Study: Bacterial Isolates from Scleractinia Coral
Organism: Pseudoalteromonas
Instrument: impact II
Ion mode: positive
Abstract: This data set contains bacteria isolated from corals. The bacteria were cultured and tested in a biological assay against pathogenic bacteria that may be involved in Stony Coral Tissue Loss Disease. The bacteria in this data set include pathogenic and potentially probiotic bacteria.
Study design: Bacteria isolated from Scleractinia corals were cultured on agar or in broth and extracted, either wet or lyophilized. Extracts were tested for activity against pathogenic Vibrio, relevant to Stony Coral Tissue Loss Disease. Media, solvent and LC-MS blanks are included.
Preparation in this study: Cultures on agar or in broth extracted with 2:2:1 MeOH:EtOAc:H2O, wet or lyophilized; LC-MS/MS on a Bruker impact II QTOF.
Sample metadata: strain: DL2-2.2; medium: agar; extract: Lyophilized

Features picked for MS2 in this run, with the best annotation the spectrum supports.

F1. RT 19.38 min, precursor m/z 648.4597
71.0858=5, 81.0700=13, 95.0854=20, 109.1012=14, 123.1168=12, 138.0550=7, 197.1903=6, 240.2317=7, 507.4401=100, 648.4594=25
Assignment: PE 29:1, C34H66NO8P, [M+H]+; phosphatidylethanolamine by its class-specific fragments.
Assigned peaks: 71.0858 C5H11+; 81.0700 C6H9+; 95.0854 C7H11+; 109.1012 C8H13+; 123.1168 C9H15+; 138.0550 C7H8NO2+; 197.1903 C13H25O+; 240.2317 C15H30NO+; 507.4401 C32H59O4+; 648.4594 C34H67NO8P+ (precursor)

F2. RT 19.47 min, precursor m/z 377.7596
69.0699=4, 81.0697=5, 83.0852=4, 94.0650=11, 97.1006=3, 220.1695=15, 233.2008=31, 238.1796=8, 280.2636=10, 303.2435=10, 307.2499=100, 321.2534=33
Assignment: No annotation.

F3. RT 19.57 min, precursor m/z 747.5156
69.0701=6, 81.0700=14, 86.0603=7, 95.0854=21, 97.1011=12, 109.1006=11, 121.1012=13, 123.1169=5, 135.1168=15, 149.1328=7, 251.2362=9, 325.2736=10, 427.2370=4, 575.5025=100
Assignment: Tentative composition C40H76O10P+.
Assigned peaks: 69.0701 C5H9+; 81.0700 C6H9+; 95.0854 C7H11+; 97.1011 C7H13+; 109.1006 C8H13+; 121.1012 C9H13+; 123.1169 C9H15+; 135.1168 C10H15+; 149.1328 C11H17+; 251.2362 C17H31O+; 325.2736 C20H37O3+; 575.5025 C37H67O4+

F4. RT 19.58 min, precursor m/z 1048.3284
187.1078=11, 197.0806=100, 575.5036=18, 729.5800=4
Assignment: No confident match or formula.

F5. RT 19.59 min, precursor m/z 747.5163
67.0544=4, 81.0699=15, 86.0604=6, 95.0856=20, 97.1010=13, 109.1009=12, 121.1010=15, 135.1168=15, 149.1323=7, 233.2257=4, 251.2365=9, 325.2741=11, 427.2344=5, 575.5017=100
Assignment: Tentative composition C40H76O10P+.
Assigned peaks: 67.0544 C5H7+; 81.0699 C6H9+; 95.0856 C7H11+; 97.1010 C7H13+; 109.1009 C8H13+; 121.1010 C9H13+; 135.1168 C10H15+; 149.1323 C11H17+; 233.2257 C17H29+; 251.2365 C17H31O+; 325.2741 C20H37O3+; 575.5017 C37H67O4+

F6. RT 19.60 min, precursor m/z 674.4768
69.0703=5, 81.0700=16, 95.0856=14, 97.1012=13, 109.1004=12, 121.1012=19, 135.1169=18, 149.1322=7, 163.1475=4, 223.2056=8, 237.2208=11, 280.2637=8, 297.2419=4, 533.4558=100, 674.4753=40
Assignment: PE 31:2, C36H68NO8P, [M+H]+; phosphatidylethanolamine by its class-specific fragments.
Assigned peaks: 69.0703 C5H9+; 81.0700 C6H9+; 95.0856 C7H11+; 97.1012 C7H13+; 109.1004 C8H13+; 121.1012 C9H13+; 135.1169 C10H15+; 149.1322 C11H17+; 163.1475 C12H19+; 223.2056 C15H27O+; 237.2208 C16H29O+; 280.2637 C18H34NO+; 297.2419 C18H33O3+; 533.4558 C34H61O4+; 674.4753 C36H69NO8P+ (precursor)

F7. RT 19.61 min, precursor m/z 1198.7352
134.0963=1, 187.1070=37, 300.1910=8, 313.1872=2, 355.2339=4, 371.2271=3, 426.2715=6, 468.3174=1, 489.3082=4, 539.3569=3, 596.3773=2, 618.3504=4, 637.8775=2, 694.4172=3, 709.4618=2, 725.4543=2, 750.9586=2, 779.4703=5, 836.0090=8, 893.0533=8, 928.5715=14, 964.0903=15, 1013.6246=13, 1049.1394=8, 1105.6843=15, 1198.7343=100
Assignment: Unassigned.

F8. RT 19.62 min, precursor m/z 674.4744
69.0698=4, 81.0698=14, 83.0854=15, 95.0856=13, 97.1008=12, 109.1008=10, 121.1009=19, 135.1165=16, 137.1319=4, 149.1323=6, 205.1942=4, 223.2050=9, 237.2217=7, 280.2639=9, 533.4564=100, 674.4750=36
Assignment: Lipid: PE 31:2 (C36H68NO8P, [M+H]+).
Assigned peaks: 69.0698 C5H9+; 81.0698 C6H9+; 83.0854 C6H11+; 95.0856 C7H11+; 97.1008 C7H13+; 109.1008 C8H13+; 121.1009 C9H13+; 135.1165 C10H15+; 137.1319 C10H17+; 149.1323 C11H17+; 205.1942 C15H25+; 223.2050 C15H27O+; 237.2217 C16H29O+; 280.2639 C18H34NO+; 533.4564 C34H61O4+; 674.4750 C36H69NO8P+ (precursor)

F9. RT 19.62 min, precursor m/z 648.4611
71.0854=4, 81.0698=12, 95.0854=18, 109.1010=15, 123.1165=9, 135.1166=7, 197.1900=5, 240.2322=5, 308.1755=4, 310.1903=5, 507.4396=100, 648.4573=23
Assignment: PE 29:1, C34H66NO8P, [M+H]+; phosphatidylethanolamine by its class-specific fragments.
Assigned peaks: 71.0854 C5H11+; 81.0698 C6H9+; 95.0854 C7H11+; 109.1010 C8H13+; 123.1165 C9H15+; 135.1166 C10H15+; 197.1900 C13H25O+; 240.2322 C15H30NO+; 507.4396 C32H59O4+; 648.4573 C34H67NO8P+ (precursor)

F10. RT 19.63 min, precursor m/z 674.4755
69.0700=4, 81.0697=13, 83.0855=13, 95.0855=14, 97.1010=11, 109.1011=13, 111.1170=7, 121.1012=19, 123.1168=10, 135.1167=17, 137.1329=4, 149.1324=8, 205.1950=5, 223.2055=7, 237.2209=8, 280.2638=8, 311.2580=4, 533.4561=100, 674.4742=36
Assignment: [M+H]+ of PE 31:2, C36H68NO8P (rule-based lipid annotation). Sum composition; the individual chains are not resolved.
Assigned peaks: 69.0700 C5H9+; 81.0697 C6H9+; 83.0855 C6H11+; 95.0855 C7H11+; 97.1010 C7H13+; 109.1011 C8H13+; 111.1170 C8H15+; 121.1012 C9H13+; 123.1168 C9H15+; 135.1167 C10H15+; 149.1324 C11H17+; 205.1950 C15H25+; 223.2055 C15H27O+; 237.2209 C16H29O+; 280.2638 C18H34NO+; 311.2580 C19H35O3+; 533.4561 C34H61O4+; 674.4742 C36H69NO8P+ (precursor)

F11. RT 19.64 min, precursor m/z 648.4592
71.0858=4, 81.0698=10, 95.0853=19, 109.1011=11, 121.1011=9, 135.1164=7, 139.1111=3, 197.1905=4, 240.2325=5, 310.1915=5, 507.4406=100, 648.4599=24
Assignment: PE 29:1, C34H66NO8P, [M+H]+; phosphatidylethanolamine by its class-specific fragments.
Assigned peaks: 71.0858 C5H11+; 81.0698 C6H9+; 95.0853 C7H11+; 109.1011 C8H13+; 121.1011 C9H13+; 135.1164 C10H15+; 197.1905 C13H25O+; 240.2325 C15H30NO+; 507.4406 C32H59O4+; 648.4599 C34H67NO8P+ (precursor)

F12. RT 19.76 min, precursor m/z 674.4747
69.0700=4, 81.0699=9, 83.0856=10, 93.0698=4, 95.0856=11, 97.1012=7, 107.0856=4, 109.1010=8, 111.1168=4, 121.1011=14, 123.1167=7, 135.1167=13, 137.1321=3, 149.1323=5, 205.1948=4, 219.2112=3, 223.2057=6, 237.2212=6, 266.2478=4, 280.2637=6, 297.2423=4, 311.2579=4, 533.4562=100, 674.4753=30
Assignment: Lipid: PE 31:2 (C36H68NO8P, [M+H]+).
Assigned peaks: 81.0699 C6H9+; 83.0856 C6H11+; 93.0698 C7H9+; 95.0856 C7H11+; 97.1012 C7H13+; 109.1010 C8H13+; 111.1168 C8H15+; 121.1011 C9H13+; 123.1167 C9H15+; 135.1167 C10H15+; 149.1323 C11H17+; 205.1948 C15H25+; 223.2057 C15H27O+; 237.2212 C16H29O+; 266.2478 C17H32NO+; 280.2637 C18H34NO+; 533.4562 C34H61O4+; 674.4753 C36H69NO8P+ (precursor)

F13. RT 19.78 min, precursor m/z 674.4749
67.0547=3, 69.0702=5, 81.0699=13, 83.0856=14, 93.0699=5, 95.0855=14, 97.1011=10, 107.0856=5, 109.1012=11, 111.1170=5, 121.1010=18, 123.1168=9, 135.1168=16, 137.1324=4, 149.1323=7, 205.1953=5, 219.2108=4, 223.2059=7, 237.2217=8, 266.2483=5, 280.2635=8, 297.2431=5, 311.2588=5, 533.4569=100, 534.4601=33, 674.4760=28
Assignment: [M+H]+ of PE 31:2, C36H68NO8P (rule-based lipid annotation).
Assigned peaks: 69.0702 C5H9+; 81.0699 C6H9+; 83.0856 C6H11+; 93.0699 C7H9+; 95.0855 C7H11+; 97.1011 C7H13+; 107.0856 C8H11+; 109.1012 C8H13+; 111.1170 C8H15+; 121.1010 C9H13+; 123.1168 C9H15+; 135.1168 C10H15+; 137.1324 C10H17+; 149.1323 C11H17+; 205.1953 C15H25+; 219.2108 C16H27+; 223.2059 C15H27O+; 237.2217 C16H29O+; 266.2483 C17H32NO+; 280.2635 C18H34NO+; 297.2431 C18H33O3+; 311.2588 C19H35O3+; 533.4569 C34H61O4+; 674.4760 C36H69NO8P+ (precursor)

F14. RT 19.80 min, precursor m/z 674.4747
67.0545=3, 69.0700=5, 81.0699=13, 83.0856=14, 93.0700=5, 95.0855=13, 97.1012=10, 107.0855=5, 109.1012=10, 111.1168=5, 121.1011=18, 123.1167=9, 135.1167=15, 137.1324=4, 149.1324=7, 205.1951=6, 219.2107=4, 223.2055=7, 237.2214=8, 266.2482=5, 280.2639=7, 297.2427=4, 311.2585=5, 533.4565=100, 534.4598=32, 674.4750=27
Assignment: Fragments are those of a phosphatidylethanolamine. Mass fits PE 31:2, C36H68NO8P, as [M+H]+.
Assigned peaks: 69.0700 C5H9+; 81.0699 C6H9+; 83.0856 C6H11+; 93.0700 C7H9+; 95.0855 C7H11+; 97.1012 C7H13+; 107.0855 C8H11+; 109.1012 C8H13+; 111.1168 C8H15+; 121.1011 C9H13+; 123.1167 C9H15+; 135.1167 C10H15+; 137.1324 C10H17+; 149.1324 C11H17+; 205.1951 C15H25+; 223.2055 C15H27O+; 237.2214 C16H29O+; 266.2482 C17H32NO+; 280.2639 C18H34NO+; 297.2427 C18H33O3+; 311.2585 C19H35O3+; 533.4565 C34H61O4+; 674.4750 C36H69NO8P+ (precursor)

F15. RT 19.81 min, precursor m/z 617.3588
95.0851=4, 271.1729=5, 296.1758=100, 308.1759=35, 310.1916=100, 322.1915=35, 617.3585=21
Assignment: Not annotated.

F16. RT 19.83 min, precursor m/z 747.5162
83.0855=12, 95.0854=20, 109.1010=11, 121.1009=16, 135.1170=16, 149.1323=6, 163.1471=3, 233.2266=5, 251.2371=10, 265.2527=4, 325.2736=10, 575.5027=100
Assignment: Tentative composition C40H76O10P+.
Assigned peaks: 83.0855 C6H11+; 95.0854 C7H11+; 109.1010 C8H13+; 121.1009 C9H13+; 135.1170 C10H15+; 149.1323 C11H17+; 233.2266 C17H29+; 251.2371 C17H31O+; 265.2527 C18H33O+; 325.2736 C20H37O3+; 575.5027 C37H67O4+

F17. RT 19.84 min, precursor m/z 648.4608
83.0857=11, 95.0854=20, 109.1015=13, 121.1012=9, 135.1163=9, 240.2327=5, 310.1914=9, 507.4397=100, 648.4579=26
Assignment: [M+H]+ of PE 29:1, C34H66NO8P (rule-based lipid annotation).
Assigned peaks: 83.0857 C6H11+; 95.0854 C7H11+; 109.1015 C8H13+; 121.1012 C9H13+; 135.1163 C10H15+; 240.2327 C15H30NO+; 507.4397 C32H59O4+; 648.4579 C34H67NO8P+ (precursor)

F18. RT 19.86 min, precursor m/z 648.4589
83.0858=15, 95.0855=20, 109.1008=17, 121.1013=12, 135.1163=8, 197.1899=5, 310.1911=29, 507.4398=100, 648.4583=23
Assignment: Lipid: PE 29:1 (C34H66NO8P, [M+H]+).
Assigned peaks: 83.0858 C6H11+; 95.0855 C7H11+; 109.1008 C8H13+; 121.1013 C9H13+; 135.1163 C10H15+; 197.1899 C13H25O+; 507.4398 C32H59O4+; 648.4583 C34H67NO8P+ (precursor)

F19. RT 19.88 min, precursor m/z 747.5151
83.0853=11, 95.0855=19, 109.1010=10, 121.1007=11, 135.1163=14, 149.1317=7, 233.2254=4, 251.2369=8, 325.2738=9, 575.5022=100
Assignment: Tentative composition C40H76O10P+.
Assigned peaks: 83.0853 C6H11+; 95.0855 C7H11+; 109.1010 C8H13+; 121.1007 C9H13+; 135.1163 C10H15+; 149.1317 C11H17+; 233.2254 C17H29+; 251.2369 C17H31O+; 325.2738 C20H37O3+; 575.5022 C37H67O4+

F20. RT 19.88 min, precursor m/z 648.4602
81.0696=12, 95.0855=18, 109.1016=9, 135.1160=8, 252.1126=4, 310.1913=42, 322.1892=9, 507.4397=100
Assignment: PE 29:1, C34H66NO8P, [M+H]+; phosphatidylethanolamine by its class-specific fragments.
Assigned peaks: 81.0696 C6H9+; 95.0855 C7H11+; 109.1016 C8H13+; 135.1160 C10H15+; 507.4397 C32H59O4+
